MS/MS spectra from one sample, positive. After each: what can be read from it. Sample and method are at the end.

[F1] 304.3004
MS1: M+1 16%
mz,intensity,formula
304.301,100,precursor
91.054,31,C7H7+
212.238,19,C14H30N+
[M]+ of C21H38N: Benzododecinium, CCCCCCCCCCCC[N+](C)(C)Cc1ccccc1, or an isomer much like it. Retention time: 59 s. Collision energy 30.
Ranked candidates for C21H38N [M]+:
- Benzododecinium, CCCCCCCCCCCC[N+](C)(C)Cc1ccccc1 (0.97)
- not listed (0.03)

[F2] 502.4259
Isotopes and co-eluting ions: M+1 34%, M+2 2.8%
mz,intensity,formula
421.346,100,C30H45O+
151.112,34,C10H15O+
439.356,28,
255.210,28,C19H27+
123.117,20,
403.338,18,C30H43+
297.222,17,
227.144,16,C16H19O+
109.101,16,C8H13+
273.221,14,C19H29O+
133.101,14,C10H13+
193.158,8,C13H21O+
187.149,7,C14H19+
253.196,7,C19H25+
135.117,6,
247.206,6,C17H27O+
229.195,5,C17H25+
119.085,5,C9H11+
243.175,5,C17H23O+
81.070,4,C6H9+
The ion is C32H56NO3+. Retention time: 122 s. Collision energy 30.

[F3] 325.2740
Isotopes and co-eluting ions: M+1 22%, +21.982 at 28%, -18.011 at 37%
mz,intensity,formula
95.086,100,C7H11+
307.263,100,C20H35O2+
81.070,83,C6H9+
109.101,66,C8H13+
123.117,22,
83.086,19,C6H11+
150.026,12,
149.024,11,
121.101,9,
135.117,9,
137.133,9,C10H17+
219.124,8,
237.185,8,C15H25O2+
97.101,8,C7H13+
80.948,7,
125.096,6,C8H13O+
289.252,6,C20H33O+
93.070,6,C7H9+
83.049,5,
71.086,5,
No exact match. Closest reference: FA 20:3 ([M+H]+ 307.2632), shifted by +18.0106 (+H2O). (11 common, 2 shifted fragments) That gives C20H37O3+. Treat the relationship as a lead only. Retention time: 119 s. Collision energy 30.

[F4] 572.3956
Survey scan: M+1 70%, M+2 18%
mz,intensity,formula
88.112,100,
88.076,17,
133.101,10,C10H13+
Precursor ion composition C34H54NO6+; no structure assigned. Retention time: 114 s. Collision energy 30.

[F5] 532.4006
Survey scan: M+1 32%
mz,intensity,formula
419.331,100,C30H43O+
227.180,57,C17H23+
437.342,36,C30H45O2+
151.112,20,C10H15O+
123.117,19,
401.322,14,
109.102,14,C8H13+
187.148,10,C14H19+
183.117,9,C14H15+
157.102,8,C12H13+
279.211,8,C21H27+
295.206,8,
185.133,8,C14H17+
159.117,8,C12H15+
253.195,8,C19H25+
133.101,8,C10H13+
121.101,8,
107.086,7,C8H11+
175.148,7,C13H19+
95.086,7,C7H11+
267.210,6,C20H27+
311.238,4,C22H31O+
104.107,4,
The ion is C32H54NO5+. Retention time: 100 s. Collision energy 30.

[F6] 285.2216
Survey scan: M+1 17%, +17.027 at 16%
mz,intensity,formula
243.174,100,C17H23O+
145.101,51,C11H13+
285.222,49,precursor
187.148,39,C14H19+
133.101,25,C10H13+
125.096,24,C8H13O+
267.210,22,
225.164,20,C17H21+
147.117,18,C11H15+
91.054,16,C7H7+
117.070,16,C9H9+
165.127,14,C11H17O+
121.101,14,
97.065,13,C6H9O+
95.085,13,C7H11+
131.085,11,C10H11+
107.086,10,C8H11+
81.070,10,C6H9+
105.070,9,C8H9+
143.085,8,C11H11+
123.081,8,C8H11O+
149.096,7,C10H13O+
80.948,7,
183.117,5,C14H15+
169.101,4,C13H13+
159.117,4,C12H15+
123.116,4,
The ion is C20H29O+. Likely class: Prenol lipids. Retention time: 120 s. Collision energy 30.

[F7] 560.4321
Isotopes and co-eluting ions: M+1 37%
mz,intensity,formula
229.195,100,C17H25+
227.180,86,C17H23+
419.333,70,
123.117,33,
479.352,32,C32H47O3+
109.101,29,C8H13+
287.201,27,C19H27O2+
401.320,27,
193.159,20,C13H21O+
119.086,19,C9H11+
121.101,18,
81.070,17,C6H9+
225.164,16,C17H21+
135.117,16,
95.086,16,C7H11+
133.101,14,C10H13+
107.085,10,C8H11+
289.216,10,C19H29O2+
191.143,10,C13H19O+
187.148,9,C14H19+
391.336,8,
279.212,8,C21H27+
173.133,8,C13H17+
363.308,8,
253.195,8,C19H25+
157.101,7,C12H13+
185.132,7,C14H17+
212.156,7,
C34H58NO5+; most likely C34H54O5 as [M+NH4]+. No structure assigned. Retention time: 127 s. Collision energy 30.

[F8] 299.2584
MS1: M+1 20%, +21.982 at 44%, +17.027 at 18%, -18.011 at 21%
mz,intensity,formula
299.257,100,precursor
97.101,68,C7H13+
83.086,67,C6H11+
81.070,66,C6H9+
109.101,58,C8H13+
95.086,57,C7H11+
123.117,42,
111.117,38,C8H15+
99.081,19,C6H11O+
263.238,19,C18H31O+
84.960,16,
71.049,15,C4H7O+
137.133,14,C10H17+
125.132,14,C9H17+
80.948,13,
71.086,12,C5H11+
253.256,12,
149.132,11,C11H17+
135.117,11,
121.102,10,
193.162,9,
156.186,9,
103.018,9,
The ion is C18H35O3+. Retention time: 96 s. Collision energy 30.

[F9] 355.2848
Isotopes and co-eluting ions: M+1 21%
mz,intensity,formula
355.285,100,precursor
299.258,39,C18H35O3+
83.086,38,C6H11+
97.101,37,C7H13+
95.086,36,C7H11+
113.096,35,C7H13O+
85.101,32,C6H13+
81.070,28,C6H9+
71.086,19,C5H11+
99.081,18,C6H11O+
109.101,18,C8H13+
111.117,16,C8H15+
253.253,12,C17H33O+
123.117,11,
263.237,9,C18H31O+
245.226,9,C18H29+
135.117,8,
137.133,8,C10H17+
161.133,7,C12H17+
133.102,7,C10H13+
149.133,7,C11H17+
151.148,6,C11H19+
163.148,6,C12H19+
147.117,6,C11H15+
111.081,5,C7H11O+
235.242,5,C17H31+
121.102,5,
125.133,5,C9H17+
The ion is C21H39O4+. Retention time: 75 s. Collision energy 30.

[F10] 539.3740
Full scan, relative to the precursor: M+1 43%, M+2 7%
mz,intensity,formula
227.180,100,C17H23+
419.331,94,C30H43O+
401.320,62,C30H41+
479.352,48,C32H47O3+
109.101,45,C8H13+
295.206,32,C21H27O+
123.117,30,
121.101,26,
151.112,26,C10H15O+
461.343,25,C32H45O2+
355.226,23,
157.101,22,C12H13+
281.226,22,C21H29+
225.164,20,C17H21+
183.117,19,C14H15+
279.212,19,C21H27+
267.210,19,C20H27+
135.117,18,
173.133,18,C13H17+
107.086,17,C8H11+
337.252,17,
397.275,17,C26H37O3+
185.133,17,C14H17+
133.101,16,C10H13+
119.086,16,C9H11+
159.117,15,C12H15+
187.149,14,C14H19+
95.086,14,C7H11+
Ion formula probably C34H51O5+. Retention time: 118 s. Collision energy 30.

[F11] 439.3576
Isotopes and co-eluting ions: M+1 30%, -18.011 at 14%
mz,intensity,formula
421.347,100,C30H45O+
151.112,65,C10H15O+
255.211,58,C19H27+
109.101,41,C8H13+
123.117,41,
273.222,40,C19H29O+
297.222,35,C21H29O+
403.335,30,C30H43+
439.361,26,precursor
227.143,26,C16H19O+
229.195,21,C17H25+
135.117,20,
187.149,19,C14H19+
81.070,16,C6H9+
253.195,15,C19H25+
193.159,13,C13H21O+
185.133,13,C14H17+
95.086,13,C7H11+
121.101,12,
159.117,11,C12H15+
173.133,11,C13H17+
133.101,10,C10H13+
145.101,10,C11H13+
279.210,10,
107.085,9,C8H11+
175.148,9,C13H19+
247.206,9,C17H27O+
191.143,9,C13H19O+
The ion is C30H47O2+. Retention time: 121 s. Collision energy 30.

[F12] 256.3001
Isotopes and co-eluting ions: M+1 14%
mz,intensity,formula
256.300,100,precursor
71.086,3,C5H11+
85.101,1,C6H13+
214.132,1,
214.156,1,
232.928,1,
The ion is C17H38N+. Likely class: Organonitrogen compounds. Retention time: 100 s. Collision energy 30.

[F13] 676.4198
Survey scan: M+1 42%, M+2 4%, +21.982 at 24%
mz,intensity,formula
535.400,100,C32H55O6+
93.070,10,C7H9+
95.085,10,C7H11+
81.070,9,C6H9+
184.073,9,C5H15NO4P+
121.101,8,
213.854,8,
389.268,7,C24H37O4+
133.101,7,C10H13+
79.054,6,C6H7+
107.085,6,C8H11+
The ion is C34H63NO10P+. Retention time: 110 s. Collision energy 30.

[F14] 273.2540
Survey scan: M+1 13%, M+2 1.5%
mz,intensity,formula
228.196,100,C13H26NO2+
193.160,33,
175.148,33,
109.102,21,C8H13+
95.086,20,C7H11+
211.170,14,
83.086,14,C6H11+
229.181,12,
148.077,10,
81.070,9,C6H9+
133.101,5,C10H13+
97.101,5,C7H13+
151.149,5,
90.977,4,
The ion is C15H33N2O2+. This ion alone may not settle the call. Retention time: 33 s. Collision energy 30.

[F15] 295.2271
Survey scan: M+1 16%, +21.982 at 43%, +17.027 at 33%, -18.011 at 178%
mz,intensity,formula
277.217,100,C18H29O2+
95.086,70,C7H11+
81.070,68,C6H9+
121.101,49,
135.117,41,
109.101,35,C8H13+
107.086,35,C8H11+
93.070,31,C7H9+
187.149,31,
149.132,23,C11H17+
259.205,21,C18H27O+
133.101,21,C10H13+
79.054,19,C6H7+
147.118,18,C11H15+
119.086,17,C9H11+
221.190,17,C15H25O+
205.159,16,C14H21O+
145.102,14,C11H13+
223.169,14,C14H23O2+
241.196,14,C18H25+
295.229,14,precursor
105.070,13,C8H9+
131.086,12,C10H11+
99.080,11,C6H11O+
159.117,11,C12H15+
161.133,11,C12H17+
97.101,11,C7H13+
83.086,10,C6H11+
The ion is C18H31O3+. Retention time: 68 s. Collision energy 30.

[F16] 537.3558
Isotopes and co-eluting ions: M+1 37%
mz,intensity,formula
537.356,100,precursor
477.335,29,C30H46NaO3+
233.152,13,C13H22NaO2+
459.324,12,C30H44NaO2+
C32H50NaO5+; most likely C32H50O5 as [M+Na]+. No structure assigned. Retention time: 126 s. Collision energy 30.
Ranked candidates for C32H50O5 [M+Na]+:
- Alisol B 23-acetate, CC(=O)OC(CC(C)C1=C2CC(O)C3C4(C)CCC(=O)C(C)(C)C4CCC3(C)C2(C)CC1)C1OC1(C)C (0.34)
- Integracide B, C=C(CCC(C)C1CC=C2C3=C(C(O)C(OC(C)=O)C21C)C1(C)CC(O)C(O)C(C)(C)C1CC3)C(C)C (0.15)
- not listed (0.51)

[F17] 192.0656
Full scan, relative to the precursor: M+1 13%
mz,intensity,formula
148.076,100,C9H10NO+
116.050,96,C8H6N+
192.066,84,precursor
133.052,72,C8H7NO+•
117.057,66,C8H7N+•
132.045,27,C8H6NO+
128.053,23,
105.057,16,C7H7N+•
174.055,15,C10H8NO2+
134.105,10,
96.978,10,
128.144,7,
134.060,7,C8H8NO+
177.042,7,
146.060,6,C9H8NO+
161.047,5,
133.101,4,
104.050,4,C7H6N+
160.039,4,C9H6NO2+
C10H10NO3+; most likely C10H9NO3 as [M+H]+. No structure assigned. Retention time: 28 s. Collision energy 30.
Ranked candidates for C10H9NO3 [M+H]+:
- 1-Methoxyindole-3-carboxylic acid, COn1cc(C(=O)O)c2ccccc21 (0.43)
- 2-methoxyindole-1-carboxylic acid, COc1cc2ccccc2n1C(=O)O (0.03)
- not listed (0.54)

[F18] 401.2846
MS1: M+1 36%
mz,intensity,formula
145.101,100,C11H13+
133.101,85,C10H13+
119.086,69,C9H11+
131.086,68,C10H11+
105.070,67,C8H9+
173.133,66,C13H17+
187.148,58,C14H19+
109.065,57,C7H9O+
159.117,54,C12H15+
135.117,46,
93.070,46,C7H9+
157.101,46,C12H13+
401.283,43,precursor
107.086,43,C8H11+
209.132,40,C16H17+
121.101,23,
175.148,22,C13H19+
199.149,21,C15H19+
197.133,20,C15H17+
171.116,20,C13H15+
221.133,20,C17H17+
135.080,18,C9H11O+
219.167,18,
81.070,18,C6H9+
109.102,17,C8H13+
95.086,17,C7H11+
169.101,16,C13H13+
195.117,16,C15H15+
Precursor ion composition C29H37O+; no structure assigned. Retention time: 110 s. Collision energy 30.

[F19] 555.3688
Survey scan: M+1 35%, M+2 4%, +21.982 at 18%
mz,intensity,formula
243.175,100,C17H23O+
149.096,22,C10H13O+
435.325,22,C30H43O2+
495.348,20,C32H47O4+
151.112,18,C10H15O+
201.127,15,C14H17O+
313.217,12,C21H29O2+
121.065,11,C8H9O+
109.101,11,C8H13+
123.117,10,
135.081,8,C9H11O+
123.081,8,C8H11O+
243.140,7,
187.113,7,C13H15O+
285.222,6,C20H29O+
161.096,6,C11H13O+
107.086,5,C8H11+
C34H51O6+; most likely C34H50O6 as [M+H]+. No structure assigned. Retention time: 140 s. Collision energy 30.

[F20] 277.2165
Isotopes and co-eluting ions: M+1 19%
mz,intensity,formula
277.217,100,precursor
135.117,40,
121.101,40,
93.070,36,C7H9+
107.086,31,C8H11+
149.133,23,C11H17+
79.054,21,C6H7+
81.070,18,C6H9+
95.086,18,C7H11+
109.101,10,C8H13+
133.101,10,C10H13+
119.086,9,C9H11+
259.206,9,C18H27O+
147.117,9,C11H15+
187.148,7,C14H19+
105.070,7,C8H9+
83.086,6,C6H11+
91.054,6,C7H7+
159.117,5,C12H15+
163.148,5,C12H19+
97.101,5,C7H13+
161.133,5,C12H17+
145.102,5,C11H13+
205.159,4,C14H21O+
171.117,4,
131.086,4,C10H11+
241.194,4,C18H25+
173.134,3,C13H17+
The ion is C18H29O2+. Retention time: 68 s. Collision energy 30.

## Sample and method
Organism or sample type: Arabidopsis thaliana
MS platform: Thermo Q Exactive HF hybrid Orbitrap
Run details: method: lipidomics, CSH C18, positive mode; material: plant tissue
Project: Arabidopsis Nit1 knockout metabolomics
Repository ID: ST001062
